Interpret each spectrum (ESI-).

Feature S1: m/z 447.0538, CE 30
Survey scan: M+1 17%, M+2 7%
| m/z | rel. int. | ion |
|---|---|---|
| 74.990 | 220 | C2H3OS- |
| 79.956 | 92 |  |
| 95.951 | 463 |  |
| 96.959 | 999 | HO4S- hydrogen sulfate |
| 195.033 | 22 | C6H11O5S- |
| 205.044 | 67 |  |
| 241.002 | 24 |  |
| 259.013 | 57 |  |
| 274.990 | 34 |  |
| 447.054 | 578 | precursor |
Best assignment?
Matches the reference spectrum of Indolylmethyl glucosinolate. Formula C16H20N2O9S2, ion [M-H]-, structure O=S(=O)(O)ON=C(Cc1c[nH]c2ccccc12)SC1OC(CO)C(O)C(O)C1O. RT = 6.0 min

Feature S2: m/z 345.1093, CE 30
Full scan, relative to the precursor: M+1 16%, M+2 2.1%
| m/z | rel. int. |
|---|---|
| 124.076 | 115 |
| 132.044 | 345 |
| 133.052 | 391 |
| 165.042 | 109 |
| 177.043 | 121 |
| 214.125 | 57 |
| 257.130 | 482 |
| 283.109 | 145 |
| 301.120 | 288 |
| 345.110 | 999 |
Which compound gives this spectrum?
No annotation. RT = 6.2 min

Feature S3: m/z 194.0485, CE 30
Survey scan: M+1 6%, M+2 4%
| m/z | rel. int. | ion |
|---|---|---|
| 79.956 | 100 |  |
| 80.964 | 8 | HO3S- |
| 106.980 | 17 | C2H3O3S- (loss of C4H9NO) |
| 194.049 | 999 | precursor |
Identity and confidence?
MES, O=S(=O)(O)CCN1CCOCC1; C6H13NO4S, [M-H]-. No standard was run. RT = 6.2 min.
Chance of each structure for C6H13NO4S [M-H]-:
- MES, O=S(=O)(O)CCN1CCOCC1 91%
- none of these 9%

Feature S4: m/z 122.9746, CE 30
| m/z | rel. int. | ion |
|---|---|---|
| 64.969 | 41 | HO2S- (loss of C2H2O2) |
| 79.956 | 999 |  |
| 94.980 | 757 | CH3O3S- (loss of CO) |
| 122.975 | 993 | precursor |
What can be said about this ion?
Likely formula C2H4O4S ([M-H]-, ion C2H3O4S-). Class: Organic sulfonic acids and derivatives. RT = 6.3 min.
Chance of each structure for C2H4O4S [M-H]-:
- Sulfoacetaldehyde, O=CCS(=O)(=O)O 39%
- oxirane-2-sulfonic acid, O=S(=O)(O)C1CO1 4%
- none of these 57%

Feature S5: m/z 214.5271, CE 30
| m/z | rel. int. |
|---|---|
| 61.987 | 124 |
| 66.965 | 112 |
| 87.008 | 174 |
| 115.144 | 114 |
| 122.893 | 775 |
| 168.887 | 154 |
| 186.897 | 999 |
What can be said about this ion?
Not annotated. RT = 6.3 min

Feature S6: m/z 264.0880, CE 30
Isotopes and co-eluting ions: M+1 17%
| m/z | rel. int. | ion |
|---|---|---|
| 91.054 | 33 |  |
| 102.055 | 240 | C4H8NO2- |
| 128.034 | 333 | C5H6NO3- |
| 135.044 | 23 |  |
| 146.045 | 999 | C5H8NO4- |
| 245.878 | 40 |  |
| 264.088 | 151 | precursor |
Which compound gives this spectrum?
N-Phenylacetylglutamic acid, O=C(O)CCC(NC(=O)Cc1ccccc1)C(=O)O; C13H15NO5, [M-H]-. No standard was run. Class: Carboxylic acids and derivatives. RT = 6.5 min.
Chance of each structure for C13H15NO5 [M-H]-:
- N-Phenylacetylglutamic acid, O=C(O)CCC(NC(=O)Cc1ccccc1)C(=O)O 93%
- none of these 7%

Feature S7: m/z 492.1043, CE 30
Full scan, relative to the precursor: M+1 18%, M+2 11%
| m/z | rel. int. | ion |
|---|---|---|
| 74.990 | 203 | C2H3OS- |
| 79.956 | 122 |  |
| 95.951 | 519 |  |
| 96.959 | 999 | HO4S- |
| 234.080 | 153 |  |
| 259.013 | 42 |  |
| 274.990 | 25 |  |
| 428.106 | 233 |  |
| 477.081 | 34 |  |
| 492.104 | 467 | precursor |
Which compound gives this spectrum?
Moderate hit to (Methylsulfinyl)octyl glucosinolate, CS(=O)CCCCCCCCC(=NOS(=O)(=O)O)SC1OC(CO)C(O)C(O)C1O; C16H31NO10S3 as [M-H]-. The formula is firmer than the structure. Compound class: Organic oxygen compounds > Organooxygen compounds. RT = 6.6 min

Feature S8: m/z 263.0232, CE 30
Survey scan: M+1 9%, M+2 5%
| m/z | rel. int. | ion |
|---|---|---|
| 83.049 | 29 |  |
| 95.049 | 30 |  |
| 96.959 | 999 | HO4S- |
| 113.060 | 153 | C6H9O2- |
| 183.066 | 89 | C9H11O4- (loss of SO3) |
| 193.017 | 156 | C6H9O5S- (loss of C3H2O2) |
| 263.023 | 187 | precursor |
Which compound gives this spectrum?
Likely formula C9H12O7S ([M-H]-, ion C9H11O7S-). RT = 6.6 min

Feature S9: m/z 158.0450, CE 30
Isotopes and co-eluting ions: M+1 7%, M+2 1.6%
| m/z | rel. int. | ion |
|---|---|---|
| 84.044 | 30 |  |
| 86.060 | 712 | C4H8NO- (loss of C2O3) |
| 112.039 | 999 | C5H6NO2- (loss of CH2O2) |
| 114.055 | 261 | C5H8NO2- (loss of CO2) |
| 158.045 | 360 | precursor |
Best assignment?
Ion formula C6H8NO4-; adduct and structure open. RT = 6.7 min

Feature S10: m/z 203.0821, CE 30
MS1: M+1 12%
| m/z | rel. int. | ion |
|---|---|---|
| 72.008 | 220 | C2H2NO2- |
| 74.023 | 339 | C2H4NO2- glycinate |
| 116.049 | 820 | C8H6N- (loss of C3H5NO2) |
| 130.065 | 20 | C9H8N- (loss of C2H3NO2) |
| 142.065 | 240 | C10H8N- (loss of CH3NO2) |
| 159.092 | 283 | C10H11N2- (loss of CO2) |
| 186.055 | 50 | C11H8NO2- (loss of NH3) |
| 203.082 | 999 | precursor |
Identity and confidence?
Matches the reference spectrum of Tryptophan. Formula C11H12N2O2, ion [M-H]-, structure NC(Cc1c[nH]c2ccccc12)C(=O)O. Belongs to Indoles and derivatives. RT = 6.7 min

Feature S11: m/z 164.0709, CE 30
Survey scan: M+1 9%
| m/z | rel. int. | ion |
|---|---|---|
| 72.008 | 282 | C2H2NO2- (loss of C7H8) |
| 91.054 | 21 |  |
| 147.044 | 999 | C9H7O2- (loss of NH3) |
| 164.071 | 735 | precursor |
Annotation?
Phenylalanine, NC(Cc1ccccc1)C(=O)O; C9H11NO2, [M-H]-. No standard was run. Class: Carboxylic acids and derivatives. RT = 6.7 min.
Chance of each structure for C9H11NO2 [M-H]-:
- Phenylalanine, NC(Cc1ccccc1)C(=O)O 97%
- none of these 3%

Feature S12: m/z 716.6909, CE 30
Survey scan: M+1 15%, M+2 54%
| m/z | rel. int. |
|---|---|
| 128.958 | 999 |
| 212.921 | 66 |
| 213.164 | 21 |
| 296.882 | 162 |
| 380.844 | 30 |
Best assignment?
No confident match or formula. RT = 6.9 min

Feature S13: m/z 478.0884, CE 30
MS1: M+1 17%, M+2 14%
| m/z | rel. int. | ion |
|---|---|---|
| 74.990 | 196 | C2H3OS- |
| 79.956 | 104 |  |
| 95.951 | 484 |  |
| 96.959 | 999 | HO4S- hydrogen sulfate |
| 220.064 | 32 | C8H14NO4S- |
| 252.038 | 27 |  |
| 259.013 | 26 |  |
| 414.090 | 264 |  |
| 463.065 | 44 |  |
| 478.089 | 461 | precursor |
What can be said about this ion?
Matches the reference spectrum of Glucoibarin. Formula C15H29NO10S3, ion [M-H]-, structure C[S+]([O-])CCCCCCCC(=NOS(=O)(=O)O)SC1OC(CO)C(O)C(O)C1O. Compound class: Organooxygen compounds. RT = 6.9 min

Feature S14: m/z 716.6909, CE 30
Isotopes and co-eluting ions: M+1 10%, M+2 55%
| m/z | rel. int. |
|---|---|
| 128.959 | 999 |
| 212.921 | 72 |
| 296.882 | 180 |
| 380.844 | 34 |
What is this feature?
No confident match or formula. RT = 6.9 min

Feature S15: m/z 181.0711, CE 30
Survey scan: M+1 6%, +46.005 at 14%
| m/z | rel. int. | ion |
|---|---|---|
| 59.013 | 451 | C2H3O2- |
| 71.013 | 684 | C3H3O2- |
| 73.028 | 176 | C3H5O2- |
| 89.023 | 463 | C3H5O3- (loss of C3H8O3) |
| 101.023 | 631 | C4H5O3- (loss of C2H8O3) |
| 119.034 | 97 | C4H7O4- (loss of C2H6O2) |
| 131.034 | 185 | C5H7O4- (loss of CH6O2) |
| 163.060 | 198 | C6H11O5- (loss of H2O) |
| 166.026 | 57 |  |
| 181.071 | 999 | precursor |
What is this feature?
Formula C6H14O6, ion [M-H]-. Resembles Mannitol (OCC(O)C(O)C(O)C(O)CO) but not peak for peak; possibly an isomer. Regioisomers cannot be ruled out by MS2. RT = 7.0 min

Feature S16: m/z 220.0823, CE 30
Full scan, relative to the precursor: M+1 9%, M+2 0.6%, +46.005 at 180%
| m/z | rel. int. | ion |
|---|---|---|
| 59.013 | 999 | C2H3O2- |
| 71.013 | 151 | C3H3O2- |
| 72.992 | 20 | C2HO3- |
| 83.013 | 45 | C4H3O2- |
| 89.023 | 134 | C3H5O3- |
| 100.039 | 313 | C4H6NO2- |
| 101.023 | 253 | C4H5O3- |
| 119.034 | 150 | C4H7O4- |
Which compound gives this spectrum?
[M-H]- of N-acetylglucosamine (C8H15NO6); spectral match. CC(O)=NC1C(O)OC(CO)C(O)C1O The isomer N-Acetyl-D-Mannosamine (CC(O)=NC(C=O)C(O)C(O)C(O)CO) fits about as well. (Organooxygen compounds). RT = 7.1 min

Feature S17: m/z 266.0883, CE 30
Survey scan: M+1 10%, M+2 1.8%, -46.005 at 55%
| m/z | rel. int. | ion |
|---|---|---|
| 59.013 | 969 | C2H3O2- |
| 71.013 | 186 | C3H3O2- |
| 83.013 | 110 | C4H3O2- |
| 89.023 | 338 | C3H5O3- |
| 100.039 | 441 | C4H6NO2- |
| 101.023 | 774 | C4H5O3- |
| 119.034 | 999 | C4H7O4- |
| 142.050 | 79 | C6H8NO3- |
What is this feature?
C8H15NO6, seen as [M+HCOO]-. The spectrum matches N-acetylglucosamine, CC(O)=NC1C(O)OC(CO)C(O)C1O (MSI level 2). Could also be N-Acetyl-D-Mannosamine (CC(O)=NC(C=O)C(O)C(O)C(O)CO). Class: Organic oxygen compounds > Organooxygen compounds. RT = 7.1 min

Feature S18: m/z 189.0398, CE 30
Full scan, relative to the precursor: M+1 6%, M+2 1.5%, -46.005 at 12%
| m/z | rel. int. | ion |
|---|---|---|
| 99.008 | 201 | C4H3O3- (loss of C3H6O3) |
| 113.995 | 23 |  |
| 129.018 | 999 | C5H5O4- (loss of C2H4O2) |
| 174.016 | 245 |  |
| 189.040 | 339 | precursor |
Annotation?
Ion formula C7H9O6-; adduct and structure open. RT = 7.1 min

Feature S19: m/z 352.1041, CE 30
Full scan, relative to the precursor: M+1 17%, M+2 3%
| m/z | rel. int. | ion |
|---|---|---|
| 102.055 | 91 | C4H8NO2- |
| 128.034 | 315 | C5H6NO3- |
| 146.045 | 999 | C5H8NO4- |
| 164.047 | 152 |  |
| 179.071 | 212 | C10H11O3- |
| 205.050 | 149 | C11H9O4- |
| 223.061 | 135 | C11H11O5- |
| 262.108 | 41 | C14H16NO4- (loss of C2H2O4) |
| 334.094 | 71 |  |
| 352.105 | 267 |  |
Identity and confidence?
Likely formula C16H19NO8 ([M-H]-, ion C16H18NO8-). Class: Carboxylic acids and derivatives. RT = 7.1 min.
Chance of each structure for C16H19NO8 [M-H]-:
- COc1cc(C=CC(=O)NC(CCC(=O)O)C(=O)O)cc(OC)c1O (in silico) 19%
- none of these 81%

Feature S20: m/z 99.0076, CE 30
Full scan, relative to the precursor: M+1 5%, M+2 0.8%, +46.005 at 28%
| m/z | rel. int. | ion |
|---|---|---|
| 71.013 | 999 | C3H3O2- (loss of CO) |
| 78.964 | 292 |  |
| 96.975 | 83 |  |
| 99.008 | 123 | precursor |
What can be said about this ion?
Ion formula C4H3O3-; adduct and structure open. RT = 7.2 min

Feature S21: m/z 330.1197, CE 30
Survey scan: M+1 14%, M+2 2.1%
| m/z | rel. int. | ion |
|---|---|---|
| 87.008 | 144 | C3H3O3- |
| 122.060 | 113 | C7H8NO- |
| 136.076 | 140 | C8H10NO- |
| 150.055 | 999 | C8H8NO2- |
| 152.071 | 84 | C8H10NO2- |
| 176.071 | 121 | C10H10NO2- |
| 194.082 | 66 |  |
| 222.077 | 51 |  |
| 312.109 | 649 |  |
| 330.120 | 352 | precursor |
Best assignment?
Likely formula C14H21NO8 ([M-H]-, ion C14H20NO8-). RT = 7.2 min.
Chance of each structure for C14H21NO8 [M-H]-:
- Pyridoxine + O-Hex, Cc1ncc(COC2OC(CO)C(O)C(O)C2O)c(CO)c1O 26%
- Cc1ncc(COC2(CO)OC(CO)C(O)C2O)c(CO)c1O 12%
- Cc1ncc(COCC2OC(O)C(O)C(O)C2O)c(CO)c1O 7%
- none of these 55%

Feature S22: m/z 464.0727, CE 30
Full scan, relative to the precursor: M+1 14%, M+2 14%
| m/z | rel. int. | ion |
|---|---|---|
| 74.990 | 195 | C2H3OS- |
| 79.956 | 141 |  |
| 95.951 | 393 |  |
| 96.959 | 999 | HO4S- hydrogen sulfate |
| 206.049 | 44 |  |
| 238.020 | 20 |  |
| 259.013 | 29 |  |
| 400.074 | 264 |  |
| 449.050 | 38 |  |
| 464.073 | 521 | precursor |
Best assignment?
Level 2: (Methylsulfinyl)hexyl glucosinolate | C14H27NO10S3 | [M-H]- | C(CCCCC(=NOS(=O)(=O)O)SC1OC(CO)C(O)C(O)C1O)C[S+](C)[O-]. RT = 7.2 min

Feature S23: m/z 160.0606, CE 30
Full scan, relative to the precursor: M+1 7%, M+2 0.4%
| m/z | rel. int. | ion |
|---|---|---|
| 70.029 | 147 | C3H4NO- (loss of C3H6O3) |
| 72.044 | 72 | C3H6NO- (loss of C3H4O3) |
| 74.023 | 999 | C2H4NO2- glycinate |
| 98.024 | 263 | C4H4NO2- (loss of C2H6O2) |
| 98.060 | 34 |  |
| 116.034 | 262 | C4H6NO3- (loss of C2H4O) |
| 160.061 | 105 | precursor |
Best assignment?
Level 2: C6H11NO4 | [M-H]- | CC(O)=NC(C(=O)O)C(C)O. RT = 7.3 min

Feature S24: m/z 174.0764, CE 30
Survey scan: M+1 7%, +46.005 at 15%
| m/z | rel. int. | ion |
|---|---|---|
| 58.028 | 59 | C2H4NO- |
| 86.060 | 31 | C4H8NO- (loss of C3H4O3) |
| 87.008 | 66 | C3H3O3- (loss of C4H9NO) |
| 100.076 | 131 | C5H10NO- (loss of C2H2O3) |
| 114.019 | 39 | C4H4NO3- (loss of C3H8O) |
| 114.055 | 21 |  |
| 128.071 | 644 | C6H10NO2- (loss of CH2O2) |
| 132.065 | 105 | C5H10NO3- (loss of C2H2O) |
| 144.001 | 29 |  |
| 174.076 | 999 | precursor |
What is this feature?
Ion formula C7H12NO4-; adduct and structure open. RT = 7.3 min

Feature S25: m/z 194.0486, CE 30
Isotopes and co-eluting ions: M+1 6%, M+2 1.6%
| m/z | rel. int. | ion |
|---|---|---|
| 79.956 | 72 |  |
| 106.979 | 13 | C2H3O3S- (loss of C4H9NO) |
| 194.049 | 999 | precursor |
Best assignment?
MES, O=S(=O)(O)CCN1CCOCC1; C6H13NO4S, [M-H]-. No standard was run. RT = 7.4 min.
Chance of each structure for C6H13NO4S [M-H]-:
- MES, O=S(=O)(O)CCN1CCOCC1 91%
- none of these 9%

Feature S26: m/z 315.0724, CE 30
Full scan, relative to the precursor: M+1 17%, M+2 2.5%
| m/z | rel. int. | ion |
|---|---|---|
| 71.013 | 19 | C3H3O2- |
| 85.028 | 15 | C4H5O2- |
| 108.021 | 290 |  |
| 109.028 | 174 | C6H5O2- |
| 151.039 | 25 | C8H7O3- |
| 152.011 | 643 |  |
| 153.018 | 328 | C7H5O4- |
| 163.039 | 19 | C9H7O3- |
| 165.018 | 29 | C8H5O4- |
| 315.072 | 999 | precursor |
Identity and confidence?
Putatively gentisic acid 5-O-beta-glucoside (C13H16O9, [M-H]-): O=C(O)c1cc(OC2OC(CO)C(O)C(O)C2O)ccc1O Stereochemistry is not determined. RT = 7.4 min

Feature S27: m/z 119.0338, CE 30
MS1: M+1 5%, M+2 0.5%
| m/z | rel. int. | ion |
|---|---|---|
| 55.018 | 105 | C3H3O- (loss of CH2O2 + H2O) |
| 59.013 | 491 | C2H3O2- (loss of C2H4O2) |
| 71.013 | 999 | C3H3O2- (loss of CH4O2) |
| 72.992 | 860 | C2HO3- (loss of C2H6O) |
| 73.028 | 111 | C3H5O2- (loss of CH2O2) |
| 75.007 | 717 | C2H3O3- (loss of C2H4O) |
| 83.013 | 55 | C4H3O2- (loss of 2 H2O) |
| 89.023 | 41 | C3H5O3- (loss of CH2O) |
| 101.023 | 42 | C4H5O3- (loss of H2O) |
| 119.034 | 959 | precursor |
Annotation?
Ion formula C4H7O4-; adduct and structure open. RT = 7.4 min

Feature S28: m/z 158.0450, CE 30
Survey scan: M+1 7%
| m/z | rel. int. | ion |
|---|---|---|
| 84.044 | 28 |  |
| 86.060 | 704 | C4H8NO- (loss of C2O3) |
| 112.039 | 999 | C5H6NO2- (loss of CH2O2) |
| 114.055 | 272 | C5H8NO2- (loss of CO2) |
| 158.045 | 380 | precursor |
Identity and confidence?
Ion formula C6H8NO4-; adduct and structure open. RT = 7.4 min

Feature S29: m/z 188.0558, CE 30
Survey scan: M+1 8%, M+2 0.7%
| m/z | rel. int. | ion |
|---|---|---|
| 83.013 | 67 | C4H3O2- |
| 96.044 | 33 |  |
| 98.024 | 494 | C4H4NO2- (loss of C3H6O3) |
| 114.055 | 474 | C5H8NO2- (loss of C2H2O3) |
| 116.071 | 152 | C5H10NO2- (loss of C2O3) |
| 124.039 | 48 | C6H6NO2- (loss of CH2O2 + H2O) |
| 126.055 | 129 | C6H8NO2- (loss of CH2O3) |
| 142.050 | 999 | C6H8NO3- (loss of CH2O2) |
| 144.066 | 538 | C6H10NO3- (loss of CO2) |
| 188.056 | 793 | precursor |
Best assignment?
Ion formula C7H10NO5-; adduct and structure open. RT = 7.5 min

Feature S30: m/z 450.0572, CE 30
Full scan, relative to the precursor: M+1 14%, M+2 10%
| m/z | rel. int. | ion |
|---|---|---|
| 74.990 | 245 | C2H3OS- |
| 79.956 | 173 |  |
| 85.028 | 21 |  |
| 95.951 | 399 |  |
| 96.959 | 999 | HO4S- hydrogen sulfate |
| 192.033 | 150 | C6H10NO4S- |
| 259.013 | 37 | C7H15O4S3- |
| 386.059 | 244 |  |
| 435.034 | 34 |  |
| 450.057 | 402 | precursor |
Annotation?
(Methylsulfinyl)pentyl glucosinolate, C13H25NO10S3, [M-H]-, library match (level 2). SMILES CS(=O)CCCCCC(=NOS(=O)(=O)O)SC1OC(CO)C(O)C(O)C1O. (Organic oxygen compounds > Organooxygen compounds). RT = 7.5 min

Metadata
Sample origin: Arabidopsis thaliana
Acquired on: Thermo Q Exactive HF hybrid Orbitrap
Preparation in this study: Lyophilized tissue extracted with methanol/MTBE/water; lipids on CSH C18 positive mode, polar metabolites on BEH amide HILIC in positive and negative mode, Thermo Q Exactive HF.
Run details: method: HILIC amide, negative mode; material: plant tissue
Project: Arabidopsis Nit1 knockout metabolomics
